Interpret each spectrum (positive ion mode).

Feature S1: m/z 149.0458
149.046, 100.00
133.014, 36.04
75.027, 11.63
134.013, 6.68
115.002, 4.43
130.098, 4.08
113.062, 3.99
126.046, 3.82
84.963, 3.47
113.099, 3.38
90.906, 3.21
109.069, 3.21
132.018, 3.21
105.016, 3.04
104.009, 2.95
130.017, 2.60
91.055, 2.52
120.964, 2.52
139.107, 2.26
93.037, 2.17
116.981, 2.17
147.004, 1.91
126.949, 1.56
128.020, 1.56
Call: Main product ions: 133.014 C5H9S2+, 75.027 C3H7S+. Composition C6H13S2+; not identified further. Retention time: 0.7 min.
Structure candidates for C6H12S2 [M+H]+, most likely first: 15% Allyl propyl disulfide, C=CCSSCCC; 4% 2,2,4,4-tetramethyl-1,3-dithietane, CC1(C)SC(C)(C)S1; 4% 1-Propenyl propyl disulfide, CC=CSSCCC; 77% other

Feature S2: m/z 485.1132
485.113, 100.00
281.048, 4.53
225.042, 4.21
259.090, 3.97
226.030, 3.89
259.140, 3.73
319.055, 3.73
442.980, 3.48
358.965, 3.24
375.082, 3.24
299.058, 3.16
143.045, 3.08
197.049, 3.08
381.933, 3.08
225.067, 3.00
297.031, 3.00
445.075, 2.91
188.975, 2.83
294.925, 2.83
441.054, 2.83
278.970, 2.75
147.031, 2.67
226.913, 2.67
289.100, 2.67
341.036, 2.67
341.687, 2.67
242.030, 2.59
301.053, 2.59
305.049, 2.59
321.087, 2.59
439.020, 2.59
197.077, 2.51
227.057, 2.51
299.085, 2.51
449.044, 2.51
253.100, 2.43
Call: Composition C23H21F3N2NaO3S+; not identified further. Another ion of the same compound would help confirm this. Retention time: 0.8 min.

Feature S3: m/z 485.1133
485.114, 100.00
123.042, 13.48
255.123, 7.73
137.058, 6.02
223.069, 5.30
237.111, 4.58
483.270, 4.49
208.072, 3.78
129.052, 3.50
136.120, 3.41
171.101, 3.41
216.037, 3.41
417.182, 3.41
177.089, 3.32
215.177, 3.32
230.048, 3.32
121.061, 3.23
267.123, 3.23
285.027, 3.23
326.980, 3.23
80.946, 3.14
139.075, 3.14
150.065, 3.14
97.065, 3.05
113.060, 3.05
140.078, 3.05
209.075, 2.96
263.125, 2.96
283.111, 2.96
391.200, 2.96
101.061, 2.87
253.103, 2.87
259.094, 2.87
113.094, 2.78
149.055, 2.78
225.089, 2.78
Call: Composition C23H21F3N2NaO3S+; not identified further. Another ion of the same compound would help confirm this. Retention time: 6.3 min.

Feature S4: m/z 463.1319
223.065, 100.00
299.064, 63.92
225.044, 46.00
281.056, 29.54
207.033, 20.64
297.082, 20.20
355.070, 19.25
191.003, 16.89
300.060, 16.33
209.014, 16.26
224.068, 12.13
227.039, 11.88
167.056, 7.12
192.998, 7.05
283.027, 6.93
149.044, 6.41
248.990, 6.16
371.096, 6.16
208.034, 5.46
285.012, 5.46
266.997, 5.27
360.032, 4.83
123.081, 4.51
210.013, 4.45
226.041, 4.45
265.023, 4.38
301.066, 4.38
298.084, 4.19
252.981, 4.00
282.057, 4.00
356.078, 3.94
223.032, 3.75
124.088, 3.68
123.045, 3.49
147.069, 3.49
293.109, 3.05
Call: Peaks explained: 360.032 C18H9F3NO2S+, 297.082 C20H10FN2+. Composition C23H22F3N2O3S+; not identified further. Retention time: 6.3 min.

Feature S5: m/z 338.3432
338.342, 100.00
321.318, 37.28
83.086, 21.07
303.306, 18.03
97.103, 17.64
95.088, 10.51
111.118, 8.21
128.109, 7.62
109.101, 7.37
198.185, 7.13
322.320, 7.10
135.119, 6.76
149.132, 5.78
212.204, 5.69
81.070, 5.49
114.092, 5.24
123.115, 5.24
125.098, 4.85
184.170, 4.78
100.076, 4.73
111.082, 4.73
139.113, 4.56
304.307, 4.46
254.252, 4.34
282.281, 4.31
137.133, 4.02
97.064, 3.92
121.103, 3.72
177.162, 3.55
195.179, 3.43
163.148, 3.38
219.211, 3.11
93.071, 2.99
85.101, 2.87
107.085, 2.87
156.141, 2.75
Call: Assigned ions: 321.318 C22H41O+, 303.306 C22H39+, 83.086 C6H11+. Likely formula C22H43NO ([M+H]+, ion C22H44NO+). Likely class: Fatty Acyls. Retention time: 8.0 min.

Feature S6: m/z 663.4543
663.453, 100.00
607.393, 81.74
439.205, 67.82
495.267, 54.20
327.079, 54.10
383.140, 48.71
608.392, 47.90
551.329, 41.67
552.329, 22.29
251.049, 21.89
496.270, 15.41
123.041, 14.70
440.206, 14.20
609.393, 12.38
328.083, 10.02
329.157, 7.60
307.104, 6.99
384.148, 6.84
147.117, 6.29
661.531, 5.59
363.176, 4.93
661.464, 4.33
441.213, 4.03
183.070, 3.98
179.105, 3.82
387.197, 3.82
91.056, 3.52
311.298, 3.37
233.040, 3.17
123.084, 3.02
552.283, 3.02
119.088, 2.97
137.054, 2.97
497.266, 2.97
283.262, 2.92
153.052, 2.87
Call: Neutral losses: C4H8 (butene) to 607.393. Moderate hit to Tris(2,4-di-tert-butylphenyl)phosphate, CC(C)(C)c1ccc(OP(=O)(Oc2ccc(C(C)(C)C)cc2C(C)(C)C)Oc2ccc(C(C)(C)C)cc2C(C)(C)C)c(C(C)(C)C)c1; C42H63O4P as [M+H]+. The formula is firmer than the structure. Compound class: Organic acids and derivatives > Organic phosphoric acids and derivatives. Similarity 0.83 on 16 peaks. Retention time: 8.5 min.

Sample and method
Instrument: maXis
Method: maXis
Run type: blank
Project: UCSF E lenta cultures of 30 isolates
